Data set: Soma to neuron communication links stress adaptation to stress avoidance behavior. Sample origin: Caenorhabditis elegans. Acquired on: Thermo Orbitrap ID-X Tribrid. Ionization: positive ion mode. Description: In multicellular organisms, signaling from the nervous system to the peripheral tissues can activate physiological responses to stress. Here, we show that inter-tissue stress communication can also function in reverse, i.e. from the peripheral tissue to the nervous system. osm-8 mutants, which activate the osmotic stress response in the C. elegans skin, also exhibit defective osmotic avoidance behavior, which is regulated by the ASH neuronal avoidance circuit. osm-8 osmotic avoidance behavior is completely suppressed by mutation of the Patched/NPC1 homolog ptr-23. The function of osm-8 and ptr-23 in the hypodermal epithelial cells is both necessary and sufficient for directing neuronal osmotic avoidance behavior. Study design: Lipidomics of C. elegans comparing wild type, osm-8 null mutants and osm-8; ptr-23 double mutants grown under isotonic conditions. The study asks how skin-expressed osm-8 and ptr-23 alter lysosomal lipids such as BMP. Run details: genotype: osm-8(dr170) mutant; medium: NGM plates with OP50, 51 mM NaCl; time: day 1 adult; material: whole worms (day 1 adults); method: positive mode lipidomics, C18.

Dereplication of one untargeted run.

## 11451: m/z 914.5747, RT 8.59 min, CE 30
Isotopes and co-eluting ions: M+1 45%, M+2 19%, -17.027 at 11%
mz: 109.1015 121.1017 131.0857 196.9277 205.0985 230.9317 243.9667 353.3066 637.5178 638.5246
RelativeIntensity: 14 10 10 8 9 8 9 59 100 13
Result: Composition C48H85NO13P+; not identified further. Class: Glycerophospholipids.
Annotated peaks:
109.1015 C8H13+
121.1017 C9H13+
131.0857 C10H11+
205.0985 C9H18O3P+
353.3066 C25H39N+•
637.5178 C42H69O4+
638.5246 C38H73NO4P+

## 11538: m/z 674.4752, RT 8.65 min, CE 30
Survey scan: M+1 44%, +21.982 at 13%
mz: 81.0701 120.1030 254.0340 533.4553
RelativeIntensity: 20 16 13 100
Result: Composition C36H69NO8P+; not identified further. Class: Glycerophospholipids.
Annotated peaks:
81.0701 C6H9+
254.0340 C11H11O5P+•
533.4553 C34H61O4+

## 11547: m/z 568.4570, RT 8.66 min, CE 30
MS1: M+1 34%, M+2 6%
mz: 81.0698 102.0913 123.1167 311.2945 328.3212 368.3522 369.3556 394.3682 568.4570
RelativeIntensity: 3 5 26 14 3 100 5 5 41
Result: Tentative composition C33H62NO6+.
Annotated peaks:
102.0913 C5H12NO+
123.1167 C9H15+
311.2945 C20H39O2+
368.3522 C23H46NO2+
394.3682 C25H48NO2+
568.4570 C33H62NO6+ (precursor)

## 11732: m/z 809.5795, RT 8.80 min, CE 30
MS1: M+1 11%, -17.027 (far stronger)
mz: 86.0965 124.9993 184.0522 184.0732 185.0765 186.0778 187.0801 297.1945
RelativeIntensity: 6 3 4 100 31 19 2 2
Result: Tentative composition C45H82N2O8P+.
Annotated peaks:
86.0965 C5H12N+
184.0732 C5H15NO4P+

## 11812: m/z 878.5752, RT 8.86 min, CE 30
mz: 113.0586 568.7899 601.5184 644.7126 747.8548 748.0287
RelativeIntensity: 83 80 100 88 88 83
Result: Fragments are those of a phosphatidylinositol. Mass fits PI 36:3, C45H81O13P, as [M+NH4]+.
Annotated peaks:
113.0586 C6H9O2+
601.5184 C39H69O4+

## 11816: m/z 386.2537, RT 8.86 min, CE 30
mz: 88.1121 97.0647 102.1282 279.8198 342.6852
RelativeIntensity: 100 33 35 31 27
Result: Composition C20H36NO6+; not identified further.
Annotated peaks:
88.1121 C5H14N+
97.0647 C6H9O+
102.1282 C6H16N+

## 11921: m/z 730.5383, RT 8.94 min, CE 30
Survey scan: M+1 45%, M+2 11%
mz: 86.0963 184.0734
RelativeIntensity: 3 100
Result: Composition C40H77NO8P+; not identified further.
Annotated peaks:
184.0734 C5H15NO4P+

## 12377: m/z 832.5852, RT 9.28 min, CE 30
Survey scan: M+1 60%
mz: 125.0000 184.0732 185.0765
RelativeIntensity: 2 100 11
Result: Ion C48H83NO8P+, likely [M+H]+ of C48H82NO8P; structure open.
Annotated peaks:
184.0732 C5H15NO4P+

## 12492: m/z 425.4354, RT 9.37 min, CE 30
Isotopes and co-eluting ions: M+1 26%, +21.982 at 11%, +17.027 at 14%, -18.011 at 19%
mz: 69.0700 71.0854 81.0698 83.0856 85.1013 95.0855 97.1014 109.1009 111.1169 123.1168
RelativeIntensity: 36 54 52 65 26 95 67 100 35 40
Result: Ion C28H57O2+, likely [M+H]+ of C28H56O2; structure open. Class: Fatty Acyls.
Annotated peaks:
69.0700 C5H9+
71.0854 C5H11+
81.0698 C6H9+
83.0856 C6H11+
85.1013 C6H13+
95.0855 C7H11+
97.1014 C7H13+
109.1009 C8H13+
111.1169 C8H15+
123.1168 C9H15+
Chance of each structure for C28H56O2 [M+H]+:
octacos-11-ene-1,28-diol, OCCCCCCCCCCC=CCCCCCCCCCCCCCCCCO, p=5%
16-hydroxy-26-methylheptacosan-2-one, CC(=O)CCCCCCCCCCCCCC(O)CCCCCCCCCC(C)C, p=4%
octacos-10-ene-1,12-diol, CCCCCCCCCCCCCCCCC(O)C=CCCCCCCCCCO, p=4%
5-hydroxyoctacosan-9-one, CCCCCCCCCCCCCCCCCCCC(=O)CCCC(O)CCCC, p=3%
something else, p=84%

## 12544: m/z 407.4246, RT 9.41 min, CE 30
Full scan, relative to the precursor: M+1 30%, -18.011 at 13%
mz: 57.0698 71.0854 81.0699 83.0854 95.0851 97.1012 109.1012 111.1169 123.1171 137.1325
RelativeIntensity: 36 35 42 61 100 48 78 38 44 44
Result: Composition C28H55O+; not identified further.
Annotated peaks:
57.0698 C4H9+
71.0854 C5H11+
81.0699 C6H9+
83.0854 C6H11+
95.0851 C7H11+
97.1012 C7H13+
109.1012 C8H13+
111.1169 C8H15+
123.1171 C9H15+
137.1325 C10H17+
Chance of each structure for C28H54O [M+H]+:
octacosa-19,22-dien-10-ol, CCCCCC=CCC=CCCCCCCCCC(O)CCCCCCCCC, p=9%
octacosa-19,22-dien-11-ol, CCCCCC=CCC=CCCCCCCCC(O)CCCCCCCCCC, p=5%
CCCCCCCCC=CCCCCCCCCCCCCCCCCC(C)=O (in silico), p=3%
something else, p=83%

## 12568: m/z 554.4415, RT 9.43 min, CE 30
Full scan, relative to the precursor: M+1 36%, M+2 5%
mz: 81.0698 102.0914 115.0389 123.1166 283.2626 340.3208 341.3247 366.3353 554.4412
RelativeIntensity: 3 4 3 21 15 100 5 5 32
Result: Composition C32H60NO6+; not identified further.
Annotated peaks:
102.0914 C5H12NO+
123.1166 C9H15+
283.2626 C18H35O2+
340.3208 C21H42NO2+
366.3353 C23H44NO2+
554.4412 C32H60NO6+ (precursor)

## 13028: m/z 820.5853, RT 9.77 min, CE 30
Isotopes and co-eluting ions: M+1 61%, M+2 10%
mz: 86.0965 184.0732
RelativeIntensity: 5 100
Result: Composition C47H83NO8P+; not identified further. Class: Glycerophospholipids.
Annotated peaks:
86.0965 C5H12N+
184.0732 C5H15NO4P+

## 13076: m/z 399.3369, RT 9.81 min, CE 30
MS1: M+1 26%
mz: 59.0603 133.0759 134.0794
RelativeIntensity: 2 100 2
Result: Composition C26H43N2O+; not identified further.
Annotated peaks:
133.0759 C8H9N2+

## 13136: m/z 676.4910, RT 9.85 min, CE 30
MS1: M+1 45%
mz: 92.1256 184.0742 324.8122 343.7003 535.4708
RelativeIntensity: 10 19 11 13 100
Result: Composition C36H71NO8P+; not identified further. Class: Glycerophospholipids.
Annotated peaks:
535.4708 C34H63O4+

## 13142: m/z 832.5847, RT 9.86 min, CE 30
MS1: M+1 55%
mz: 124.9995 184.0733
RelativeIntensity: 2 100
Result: Ion C48H83NO8P+, likely [M+H]+ of C48H82NO8P; structure open. Class: Glycerophospholipids.
Annotated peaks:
184.0733 C5H15NO4P+

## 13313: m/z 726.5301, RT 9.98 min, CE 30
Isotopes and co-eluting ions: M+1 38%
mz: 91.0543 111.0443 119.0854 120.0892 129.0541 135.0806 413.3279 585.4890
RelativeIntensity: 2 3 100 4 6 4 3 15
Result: Ion C44H72NO7+; neutral C44H71NO7, RDBE 10; structure open.
Annotated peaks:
119.0854 C9H11+
129.0541 C6H9O3+
585.4890 C41H63NO+•

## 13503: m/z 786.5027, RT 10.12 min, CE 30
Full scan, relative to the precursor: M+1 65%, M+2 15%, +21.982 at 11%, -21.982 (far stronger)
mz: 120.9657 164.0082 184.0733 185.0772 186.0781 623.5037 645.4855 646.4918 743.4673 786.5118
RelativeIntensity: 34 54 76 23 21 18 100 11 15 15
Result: Composition C43H74NNaO8P+; not identified further.
Annotated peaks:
164.0082 C2H8NNaO4P+
623.5037 C41H67O4+
786.5118 C43H74NNaO8P+ (precursor)

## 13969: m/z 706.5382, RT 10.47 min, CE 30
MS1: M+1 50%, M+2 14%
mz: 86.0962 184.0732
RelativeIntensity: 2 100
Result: [M+H]+ of PC 30:0, C38H76NO8P (rule-based lipid annotation). Only the total of carbons and double bonds is known.
Annotated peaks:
184.0732 C5H15NO4P+

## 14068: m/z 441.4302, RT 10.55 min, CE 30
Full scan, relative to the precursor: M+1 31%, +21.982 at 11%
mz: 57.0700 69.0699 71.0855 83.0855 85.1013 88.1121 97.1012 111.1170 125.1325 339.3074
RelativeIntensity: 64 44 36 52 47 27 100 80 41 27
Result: Composition C28H57O3+; not identified further.
Annotated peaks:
57.0700 C4H9+
69.0699 C5H9+
71.0855 C5H11+
83.0855 C6H11+
85.1013 C6H13+
97.1012 C7H13+
111.1170 C8H15+
125.1325 C9H17+

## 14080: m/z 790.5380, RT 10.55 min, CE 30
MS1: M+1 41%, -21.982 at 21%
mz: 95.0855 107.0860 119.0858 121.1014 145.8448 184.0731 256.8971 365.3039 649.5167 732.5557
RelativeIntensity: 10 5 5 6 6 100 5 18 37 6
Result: Composition C45H77NO8P+; not identified further. Class: Glycerophospholipids.
Annotated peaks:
95.0855 C7H11+
107.0860 C8H11+
119.0858 C9H11+
121.1014 C9H13+
184.0731 C5H15NO4P+
365.3039 C23H41O3+

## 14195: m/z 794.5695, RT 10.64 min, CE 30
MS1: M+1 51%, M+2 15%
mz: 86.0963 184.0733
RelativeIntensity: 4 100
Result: Composition C45H81NO8P+; not identified further.
Annotated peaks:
184.0733 C5H15NO4P+

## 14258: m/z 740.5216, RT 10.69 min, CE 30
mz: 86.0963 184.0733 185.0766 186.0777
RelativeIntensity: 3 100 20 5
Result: Ion C41H75NO8P+, likely [M+H]+ of C41H74NO8P; structure open.
Annotated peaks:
184.0733 C5H15NO4P+

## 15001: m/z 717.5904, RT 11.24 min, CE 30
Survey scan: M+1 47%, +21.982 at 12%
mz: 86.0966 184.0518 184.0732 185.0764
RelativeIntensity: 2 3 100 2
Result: SM 35:1;O2, C40H81N2O6P, [M+H]+; sphingomyelin by its class-specific fragments.
Annotated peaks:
184.0732 C5H15NO4P+

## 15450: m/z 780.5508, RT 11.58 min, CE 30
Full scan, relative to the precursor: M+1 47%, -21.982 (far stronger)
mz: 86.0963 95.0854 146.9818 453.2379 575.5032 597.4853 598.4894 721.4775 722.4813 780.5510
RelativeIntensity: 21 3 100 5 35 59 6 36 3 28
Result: Composition C42H80NNaO8P+; not identified further.
Annotated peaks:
86.0963 C5H12N+
146.9818 C2H5NaO4P+
453.2379 C22H39NaO6P+
575.5032 C37H67O4+
721.4775 C39H71NaO8P+ (C3H9N lost)
780.5510 C42H80NNaO8P+ (precursor)

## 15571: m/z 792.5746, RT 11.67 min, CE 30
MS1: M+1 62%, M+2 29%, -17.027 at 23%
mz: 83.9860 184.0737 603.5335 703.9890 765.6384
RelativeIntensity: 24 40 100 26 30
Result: PG 36:2, C42H79O10P, [M+NH4]+; phosphatidylglycerol (or its isomer BMP) by its class-specific fragments. Only the total of carbons and double bonds is known.
Annotated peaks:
603.5335 C39H71O4+

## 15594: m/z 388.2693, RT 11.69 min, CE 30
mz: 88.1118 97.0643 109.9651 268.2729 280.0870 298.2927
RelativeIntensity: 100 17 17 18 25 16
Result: Composition C20H38NO6+; not identified further. Another ion of the same compound would help confirm this.
Annotated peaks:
88.1118 C5H14N+
97.0643 C6H9O+

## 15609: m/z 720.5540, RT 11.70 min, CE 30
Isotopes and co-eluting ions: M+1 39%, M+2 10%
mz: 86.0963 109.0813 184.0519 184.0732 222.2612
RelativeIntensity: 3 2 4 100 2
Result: Lipid: PC 31:0 (C39H78NO8P, [M+H]+).
Annotated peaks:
184.0732 C5H15NO4P+

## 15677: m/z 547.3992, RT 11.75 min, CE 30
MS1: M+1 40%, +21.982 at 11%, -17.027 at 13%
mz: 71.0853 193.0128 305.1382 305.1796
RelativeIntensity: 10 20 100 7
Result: Ion C33H55O6+, likely [M+H]+ of C33H54O6; structure open.
Annotated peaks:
71.0853 C5H11+
193.0128 C9H5O5+
305.1382 C17H21O5+
Chance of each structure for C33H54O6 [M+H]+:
trioctyl benzene-1,2,4-tricarboxylate, CCCCCCCCOC(=O)c1ccc(C(=O)OCCCCCCCC)c(C(=O)OCCCCCCCC)c1, p=19%
Tris(2-ethylhexyl)trimellitate, CCCCC(CC)COC(=O)c1ccc(C(=O)OCC(CC)CCCC)c(C(=O)OCC(CC)CCCC)c1, p=15%
tris(6-methylheptyl) benzene-1,2,4-tricarboxylate, CC(C)CCCCCOC(=O)c1ccc(C(=O)OCCCCCC(C)C)c(C(=O)OCCCCCC(C)C)c1, p=6%
something else, p=60%

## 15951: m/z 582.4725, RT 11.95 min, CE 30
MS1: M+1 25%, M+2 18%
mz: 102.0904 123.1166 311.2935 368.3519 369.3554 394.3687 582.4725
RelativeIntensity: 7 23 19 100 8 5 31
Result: Composition C34H64NO6+; not identified further.
Annotated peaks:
102.0904 C5H12NO+
123.1166 C9H15+
311.2935 C20H39O2+
368.3519 C23H46NO2+
582.4725 C34H64NO6+ (precursor)

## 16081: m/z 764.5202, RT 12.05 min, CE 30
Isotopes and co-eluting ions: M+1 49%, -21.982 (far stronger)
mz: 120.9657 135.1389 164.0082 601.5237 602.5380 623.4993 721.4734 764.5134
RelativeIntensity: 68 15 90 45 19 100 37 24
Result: Ion C41H76NNaO8P+, likely [M+Na]+ of C41H76NO8P; structure open. Class: Glycerophospholipids.
Annotated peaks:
164.0082 C2H8NNaO4P+
623.4993 C39H68NaO4+
764.5134 C41H76NNaO8P+ (precursor)

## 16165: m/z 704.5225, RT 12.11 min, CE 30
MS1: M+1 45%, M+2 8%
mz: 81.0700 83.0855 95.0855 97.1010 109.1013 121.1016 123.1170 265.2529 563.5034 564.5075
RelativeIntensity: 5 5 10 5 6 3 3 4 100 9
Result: Level 3: PE 33:1 | C38H74NO8P | [M+H]+.
Annotated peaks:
81.0700 C6H9+
83.0855 C6H11+
95.0855 C7H11+
97.1010 C7H13+
109.1013 C8H13+
265.2529 C18H33O+
563.5034 C36H67O4+

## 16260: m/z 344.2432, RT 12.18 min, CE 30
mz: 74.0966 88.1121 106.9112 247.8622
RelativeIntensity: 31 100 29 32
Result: Composition C18H34NO5+; not identified further.
Annotated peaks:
74.0966 C4H12N+
88.1121 C5H14N+

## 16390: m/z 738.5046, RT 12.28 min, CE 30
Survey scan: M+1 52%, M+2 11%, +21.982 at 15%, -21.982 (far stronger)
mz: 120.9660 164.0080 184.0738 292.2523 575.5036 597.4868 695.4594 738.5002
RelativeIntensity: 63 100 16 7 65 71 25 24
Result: Composition C39H74NNaO8P+; not identified further.
Annotated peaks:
164.0080 C2H8NNaO4P+
575.5036 C37H67O4+
695.4594 C37H69NaO8P+ (C2H5N lost)
738.5002 C39H74NNaO8P+ (precursor)

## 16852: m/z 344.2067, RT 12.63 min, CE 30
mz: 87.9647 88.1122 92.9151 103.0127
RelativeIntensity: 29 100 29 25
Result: Composition C17H30NO6+; not identified further. Another ion of the same compound would help confirm this.
Annotated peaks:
88.1122 C5H14N+

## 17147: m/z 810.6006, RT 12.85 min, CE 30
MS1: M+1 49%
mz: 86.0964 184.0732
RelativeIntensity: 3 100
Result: [M+H]+ of PC 38:4, C46H84NO8P.
Annotated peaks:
184.0732 C5H15NO4P+

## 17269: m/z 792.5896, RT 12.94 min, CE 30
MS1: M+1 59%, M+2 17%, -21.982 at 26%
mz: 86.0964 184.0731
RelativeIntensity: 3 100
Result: Lipid: PC O-38:6 (C46H82NO7P, [M+H]+).
Annotated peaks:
184.0731 C5H15NO4P+

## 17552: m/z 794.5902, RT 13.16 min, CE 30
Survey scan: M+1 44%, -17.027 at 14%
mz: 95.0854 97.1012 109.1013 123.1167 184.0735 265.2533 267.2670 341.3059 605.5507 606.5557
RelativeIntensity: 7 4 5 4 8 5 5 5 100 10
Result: Fragments are those of a phosphatidylglycerol (or its isomer BMP). Mass fits PG 36:1, C42H81O10P, as [M+NH4]+. Sum composition; the individual chains are not resolved.
Annotated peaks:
95.0854 C7H11+
109.1013 C8H13+
123.1167 C9H15+
267.2670 C18H35O+
605.5507 C39H73O4+

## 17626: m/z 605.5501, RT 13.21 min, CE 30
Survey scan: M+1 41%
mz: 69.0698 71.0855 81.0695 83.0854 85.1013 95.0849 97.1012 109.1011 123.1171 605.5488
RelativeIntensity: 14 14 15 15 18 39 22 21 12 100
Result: Composition C39H73O4+; not identified further. May be an in-source fragment of 17552.
Annotated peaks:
69.0698 C5H9+
71.0855 C5H11+
81.0695 C6H9+
83.0854 C6H11+
85.1013 C6H13+
95.0849 C7H11+
97.1012 C7H13+
109.1011 C8H13+
123.1171 C9H15+
605.5488 C39H73O4+ (precursor)
